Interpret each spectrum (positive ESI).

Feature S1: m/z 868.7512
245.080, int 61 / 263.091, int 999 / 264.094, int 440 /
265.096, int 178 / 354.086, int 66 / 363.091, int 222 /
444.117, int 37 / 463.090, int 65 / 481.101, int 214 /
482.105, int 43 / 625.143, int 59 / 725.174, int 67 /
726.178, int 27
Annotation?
Not annotated. tR 4.3 min.

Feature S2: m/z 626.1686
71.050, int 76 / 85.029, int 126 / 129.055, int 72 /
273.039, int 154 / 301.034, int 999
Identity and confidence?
Likely formula C27H28O16 ([M+NH4]+, ion C27H32NO16+). tR 4.4 min.
Peaks: m/z 71.050 C4H7O+; m/z 85.029 C4H5O2+; m/z 129.055 C6H9O3+; m/z 273.039 C14H9O6+; m/z 301.034 C15H9O7+

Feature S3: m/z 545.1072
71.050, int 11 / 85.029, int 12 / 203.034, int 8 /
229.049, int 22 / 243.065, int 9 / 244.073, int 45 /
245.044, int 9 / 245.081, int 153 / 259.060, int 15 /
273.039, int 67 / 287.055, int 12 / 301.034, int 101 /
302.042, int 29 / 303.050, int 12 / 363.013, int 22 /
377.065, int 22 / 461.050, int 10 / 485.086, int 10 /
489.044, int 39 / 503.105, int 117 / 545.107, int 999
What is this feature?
The ion is C29H21O11+. This ion alone may not settle the call. tR 4.4 min.
Peaks: m/z 71.050 C4H7O+; m/z 85.029 C4H5O2+; m/z 203.034 C11H7O4+; m/z 229.049 C13H9O4+; m/z 243.065 C14H11O4+; m/z 244.073 C14H12O4+•; m/z 245.044 C13H9O5+; m/z 245.081 C14H13O4+; m/z 259.060 C14H11O5+; m/z 273.039 C14H9O6+; m/z 287.055 C15H11O6+; m/z 301.034 C15H9O7+; m/z 302.042 C15H10O7+•; m/z 303.050 C15H11O7+; m/z 377.065 C21H13O7+; m/z 461.050 C24H13O10+ (C5H8O lost); m/z 485.086 C27H17O9+ (C2H4O2 lost); m/z 489.044 C25H13O11+ (C4H8 lost); m/z 545.107 precursor

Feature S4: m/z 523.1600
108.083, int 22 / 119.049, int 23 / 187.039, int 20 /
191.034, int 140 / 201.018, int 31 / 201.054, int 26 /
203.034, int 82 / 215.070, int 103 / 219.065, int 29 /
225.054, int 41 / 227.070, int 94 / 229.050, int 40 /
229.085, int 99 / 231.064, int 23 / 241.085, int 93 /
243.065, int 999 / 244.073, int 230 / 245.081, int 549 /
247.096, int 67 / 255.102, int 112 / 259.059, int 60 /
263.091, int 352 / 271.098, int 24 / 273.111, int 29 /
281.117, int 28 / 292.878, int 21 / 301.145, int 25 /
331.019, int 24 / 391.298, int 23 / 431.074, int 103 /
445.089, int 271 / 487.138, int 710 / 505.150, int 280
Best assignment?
Tentative composition C28H27O10+. tR 4.7 min.
Peaks: m/z 191.034 C10H7O4+; m/z 203.034 C11H7O4+; m/z 215.070 C13H11O3+; m/z 225.054 C14H9O3+; m/z 227.070 C14H11O3+; m/z 229.085 C14H13O3+; m/z 241.085 C15H13O3+; m/z 243.065 C14H11O4+; m/z 244.073 C14H12O4+•; m/z 245.081 C14H13O4+; m/z 247.096 C14H15O4+; m/z 255.102 C16H15O3+; m/z 259.059 C14H11O5+; m/z 263.091 C14H15O5+; m/z 487.138 C28H23O8+ (2 H2O lost); m/z 505.150 C28H25O9+ (H2O lost)

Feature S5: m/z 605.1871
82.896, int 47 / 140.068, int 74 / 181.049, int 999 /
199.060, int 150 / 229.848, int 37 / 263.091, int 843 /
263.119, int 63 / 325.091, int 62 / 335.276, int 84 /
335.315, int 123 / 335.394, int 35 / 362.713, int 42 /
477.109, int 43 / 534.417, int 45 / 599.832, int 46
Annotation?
Unknown. tR 4.8 min.

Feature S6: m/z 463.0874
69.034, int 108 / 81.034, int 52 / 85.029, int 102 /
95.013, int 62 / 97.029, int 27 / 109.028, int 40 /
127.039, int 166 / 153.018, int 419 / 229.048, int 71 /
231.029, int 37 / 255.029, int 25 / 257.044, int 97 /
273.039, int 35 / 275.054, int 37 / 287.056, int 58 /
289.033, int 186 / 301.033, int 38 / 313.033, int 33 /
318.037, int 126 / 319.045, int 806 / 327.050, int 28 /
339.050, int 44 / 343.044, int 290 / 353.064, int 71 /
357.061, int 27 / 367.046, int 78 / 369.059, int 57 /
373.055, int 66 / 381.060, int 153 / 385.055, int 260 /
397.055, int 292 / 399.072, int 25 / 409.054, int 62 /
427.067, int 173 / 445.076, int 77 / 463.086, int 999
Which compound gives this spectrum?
The ion is C21H19O12+. tR 4.8 min.
Peaks: m/z 69.034 C4H5O+; m/z 81.034 C5H5O+; m/z 85.029 C4H5O2+; m/z 95.013 C5H3O2+; m/z 109.028 C6H5O2+; m/z 127.039 C6H7O3+; m/z 153.018 C7H5O4+; m/z 231.029 C12H7O5+; m/z 257.044 C14H9O5+; m/z 273.039 C14H9O6+; m/z 275.054 C14H11O6+; m/z 287.056 C15H11O6+; m/z 289.033 C14H9O7+; m/z 301.033 C15H9O7+; m/z 313.033 C16H9O7+; m/z 318.037 C15H10O8+•; m/z 319.045 C15H11O8+; m/z 339.050 C18H11O7+; m/z 343.044 C17H11O8+; m/z 353.064 C19H13O7+; m/z 367.046 C19H11O8+ (C2H8O4 lost); m/z 369.059 C19H13O8+ (C2H6O4 lost); m/z 373.055 C18H13O9+ (C3H6O3 lost); m/z 381.060 C20H13O8+ (CH6O4 lost); m/z 385.055 C19H13O9+ (C2H6O3 lost); m/z 397.055 C20H13O9+ (CH6O3 lost); m/z 409.054 C21H13O9+ (3 H2O lost); m/z 427.067 C21H15O10+ (2 H2O lost); m/z 445.076 C21H17O11+ (H2O lost); m/z 463.086 precursor

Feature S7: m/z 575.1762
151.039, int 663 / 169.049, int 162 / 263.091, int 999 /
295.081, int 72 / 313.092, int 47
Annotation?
Likely formula C28H30O13 ([M+H]+, ion C28H31O13+). Likely class: Tannins. tR 4.9 min.
Structure candidates for C28H30O13 [M+H]+, most likely first: COc1cc(C(=O)OCC2OC(OC(C)(C)C3Cc4cc5ccc(=O)oc5c(O)c4O3)C(O)C(O)C2O)ccc1O: 0.48; something else: 0.52
Peaks: m/z 151.039 C8H7O3+; m/z 169.049 C8H9O4+; m/z 263.091 C14H15O5+; m/z 295.081 C14H15O7+; m/z 313.092 C14H17O8+

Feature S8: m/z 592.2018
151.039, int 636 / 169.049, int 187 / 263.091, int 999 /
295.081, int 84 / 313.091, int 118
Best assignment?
Likely formula C28H30O13 ([M+NH4]+, ion C28H34NO13+). tR 4.9 min.
Structure candidates for C28H30O13 [M+NH4]+, most likely first: COc1cc(C(=O)OCC2OC(OC(C)(C)C3Cc4cc5ccc(=O)oc5c(O)c4O3)C(O)C(O)C2O)ccc1O: 0.13; something else: 0.87
Peaks: m/z 151.039 C8H7O3+; m/z 169.049 C8H9O4+; m/z 263.091 C14H15O5+; m/z 295.081 C14H15O7+; m/z 313.091 C14H17O8+

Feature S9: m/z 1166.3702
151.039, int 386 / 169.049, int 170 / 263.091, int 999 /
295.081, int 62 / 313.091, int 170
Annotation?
Likely formula C28H30O13 ([2M+NH4]+, ion C56H64NO26+). Likely class: Tannins. This ion alone may not settle the call. tR 4.9 min.
Peaks: m/z 151.039 C8H7O3+; m/z 169.049 C8H9O4+; m/z 263.091 C14H15O5+; m/z 295.081 C14H15O7+; m/z 313.091 C14H17O8+

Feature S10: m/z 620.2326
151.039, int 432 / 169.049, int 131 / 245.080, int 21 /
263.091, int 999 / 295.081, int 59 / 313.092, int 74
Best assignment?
Likely formula C30H34O13 ([M+NH4]+, ion C30H38NO13+). tR 4.9 min.
Peaks: m/z 151.039 C8H7O3+; m/z 169.049 C8H9O4+; m/z 263.091 C14H15O5+; m/z 295.081 C14H15O7+; m/z 313.092 C14H17O8+

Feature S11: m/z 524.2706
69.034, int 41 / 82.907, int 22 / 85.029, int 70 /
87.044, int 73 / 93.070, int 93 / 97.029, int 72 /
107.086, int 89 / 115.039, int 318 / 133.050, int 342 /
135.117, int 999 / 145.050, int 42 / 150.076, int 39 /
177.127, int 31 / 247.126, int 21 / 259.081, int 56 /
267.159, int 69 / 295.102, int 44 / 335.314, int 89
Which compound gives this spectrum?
Likely formula C23H38O12 ([M+NH4]+, ion C23H42NO12+). tR 5.0 min.
Peaks: m/z 69.034 C4H5O+; m/z 85.029 C4H5O2+; m/z 87.044 C4H7O2+; m/z 93.070 C7H9+; m/z 97.029 C5H5O2+; m/z 107.086 C8H11+; m/z 115.039 C5H7O3+; m/z 133.050 C5H9O4+; m/z 135.117 C10H15+; m/z 145.050 C6H9O4+; m/z 259.081 C11H15O7+; m/z 267.159 C15H23O4+; m/z 295.102 C11H19O9+

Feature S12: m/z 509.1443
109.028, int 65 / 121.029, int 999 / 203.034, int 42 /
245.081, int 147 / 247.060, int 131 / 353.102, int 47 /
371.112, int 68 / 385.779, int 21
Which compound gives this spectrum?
The ion is C27H25O10+. tR 5.0 min.
Peaks: m/z 109.028 C6H5O2+; m/z 121.029 C7H5O2+; m/z 203.034 C11H7O4+; m/z 245.081 C14H13O4+; m/z 247.060 C13H11O5+; m/z 353.102 C20H17O6+; m/z 371.112 C20H19O7+

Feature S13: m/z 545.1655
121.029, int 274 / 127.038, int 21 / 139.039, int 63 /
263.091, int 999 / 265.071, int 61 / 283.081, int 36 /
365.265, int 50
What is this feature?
Likely formula C27H28O12 ([M+H]+, ion C27H29O12+). tR 5.0 min.
Structure candidates for C27H28O12 [M+H]+, most likely first: CC(C)(OC1OC(COC(=O)c2ccc(O)cc2)C(O)C(O)C1O)C1Cc2cc3ccc(=O)oc3c(O)c2O1 (in silico): 0.17; something else: 0.83
Peaks: m/z 121.029 C7H5O2+; m/z 139.039 C7H7O3+; m/z 263.091 C14H15O5+; m/z 265.071 C13H13O6+

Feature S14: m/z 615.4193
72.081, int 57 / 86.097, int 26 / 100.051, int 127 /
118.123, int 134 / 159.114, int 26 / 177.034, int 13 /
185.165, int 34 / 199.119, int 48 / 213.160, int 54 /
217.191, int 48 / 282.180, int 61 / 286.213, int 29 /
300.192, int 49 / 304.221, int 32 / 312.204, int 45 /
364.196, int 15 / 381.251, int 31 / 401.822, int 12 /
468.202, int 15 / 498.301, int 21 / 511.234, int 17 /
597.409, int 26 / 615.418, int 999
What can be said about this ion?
Likely formula C28H54N8O7 ([M+H]+, ion C28H55N8O7+). Likely class: Polypeptides. tR 5.2 min.
Peaks: m/z 72.081 C4H10N+; m/z 86.097 C5H12N+; m/z 100.051 C3H6N3O+; m/z 118.123 C6H16NO+; m/z 185.165 C10H21N2O+; m/z 199.119 C8H15N4O2+; m/z 213.160 C11H21N2O2+; m/z 217.191 C11H25N2O2+; m/z 286.213 C14H28N3O3+; m/z 312.204 C14H26N5O3+; m/z 597.409 C28H53N8O6+ (H2O lost); m/z 615.418 precursor

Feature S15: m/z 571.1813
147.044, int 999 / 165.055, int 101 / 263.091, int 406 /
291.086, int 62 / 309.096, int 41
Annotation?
The ion is C29H31O12+. tR 5.2 min.
Peaks: m/z 147.044 C9H7O2+; m/z 165.055 C9H9O3+; m/z 263.091 C14H15O5+; m/z 291.086 C15H15O6+; m/z 309.096 C15H17O7+

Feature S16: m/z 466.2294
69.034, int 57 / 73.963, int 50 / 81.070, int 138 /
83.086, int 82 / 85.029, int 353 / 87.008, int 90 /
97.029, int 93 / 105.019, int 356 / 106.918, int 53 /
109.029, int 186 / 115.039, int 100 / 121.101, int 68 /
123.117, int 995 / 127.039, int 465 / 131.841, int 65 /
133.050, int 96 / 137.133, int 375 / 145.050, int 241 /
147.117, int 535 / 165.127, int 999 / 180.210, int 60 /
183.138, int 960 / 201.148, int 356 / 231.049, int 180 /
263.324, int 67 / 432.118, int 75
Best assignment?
Likely formula C20H32O11 ([M+NH4]+, ion C20H36NO11+). tR 5.2 min.
Peaks: m/z 69.034 C4H5O+; m/z 81.070 C6H9+; m/z 83.086 C6H11+; m/z 85.029 C4H5O2+; m/z 87.008 C3H3O3+; m/z 97.029 C5H5O2+; m/z 105.019 C3H5O4+; m/z 109.029 C6H5O2+; m/z 115.039 C5H7O3+; m/z 121.101 C9H13+; m/z 123.117 C9H15+; m/z 127.039 C6H7O3+; m/z 133.050 C5H9O4+; m/z 137.133 C10H17+; m/z 145.050 C6H9O4+; m/z 147.117 C11H15+; m/z 165.127 C11H17O+; m/z 183.138 C11H19O2+; m/z 201.148 C11H21O3+; m/z 231.049 C9H11O7+

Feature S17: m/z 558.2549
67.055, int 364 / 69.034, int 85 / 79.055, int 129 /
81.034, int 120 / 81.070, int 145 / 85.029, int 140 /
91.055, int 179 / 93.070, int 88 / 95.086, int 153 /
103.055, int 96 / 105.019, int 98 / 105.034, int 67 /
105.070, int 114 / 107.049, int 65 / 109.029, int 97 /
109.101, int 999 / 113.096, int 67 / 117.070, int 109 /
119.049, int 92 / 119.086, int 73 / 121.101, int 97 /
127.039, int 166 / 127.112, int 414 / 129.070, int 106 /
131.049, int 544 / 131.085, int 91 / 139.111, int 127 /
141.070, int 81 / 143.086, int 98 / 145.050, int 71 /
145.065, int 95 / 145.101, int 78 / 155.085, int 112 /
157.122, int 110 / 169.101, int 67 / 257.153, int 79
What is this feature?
Likely formula C26H36O12 ([M+NH4]+, ion C26H40NO12+). tR 5.3 min.
Peaks: m/z 67.055 C5H7+; m/z 69.034 C4H5O+; m/z 79.055 C6H7+; m/z 81.034 C5H5O+; m/z 81.070 C6H9+; m/z 85.029 C4H5O2+; m/z 91.055 C7H7+; m/z 93.070 C7H9+; m/z 95.086 C7H11+; m/z 103.055 C8H7+; m/z 105.019 C3H5O4+; m/z 105.034 C7H5O+; m/z 105.070 C8H9+; m/z 107.049 C7H7O+; m/z 109.029 C6H5O2+; m/z 109.101 C8H13+; m/z 113.096 C7H13O+; m/z 117.070 C9H9+; m/z 119.049 C8H7O+; m/z 119.086 C9H11+; m/z 121.101 C9H13+; m/z 127.039 C6H7O3+; m/z 127.112 C8H15O+; m/z 129.070 C10H9+; m/z 131.049 C9H7O+; m/z 131.085 C10H11+; m/z 139.111 C9H15O+; m/z 141.070 C11H9+; m/z 143.086 C11H11+; m/z 145.050 C6H9O4+; m/z 145.065 C10H9O+; m/z 145.101 C11H13+; m/z 155.085 C12H11+; m/z 157.122 C9H17O2+; m/z 169.101 C13H13+; m/z 257.153 C17H21O2+

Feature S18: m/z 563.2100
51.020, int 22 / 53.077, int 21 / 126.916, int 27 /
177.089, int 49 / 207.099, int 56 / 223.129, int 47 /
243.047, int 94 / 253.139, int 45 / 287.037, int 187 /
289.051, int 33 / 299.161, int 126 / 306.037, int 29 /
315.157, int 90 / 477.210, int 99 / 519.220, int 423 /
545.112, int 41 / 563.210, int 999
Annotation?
Likely formula C26H36O12 ([M+Na]+, ion C26H36NaO12+). tR 5.3 min.
Peaks: m/z 177.089 C9H14NaO2+; m/z 207.099 C10H16NaO3+; m/z 243.047 C8H12NaO7+; m/z 287.037 C9H12NaO9+; m/z 299.161 C17H24NaO3+; m/z 315.157 C17H24NaO4+; m/z 477.210 C23H34NaO9+ (C3H2O3 lost); m/z 519.220 C25H36NaO10+ (CO2 lost); m/z 563.210 precursor

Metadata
Sample origin: Levisticum officinale
Mass spectrometer: Orbitrap Fusion
Run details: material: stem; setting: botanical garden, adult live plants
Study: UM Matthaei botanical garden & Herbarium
Keywords: Plant peptides
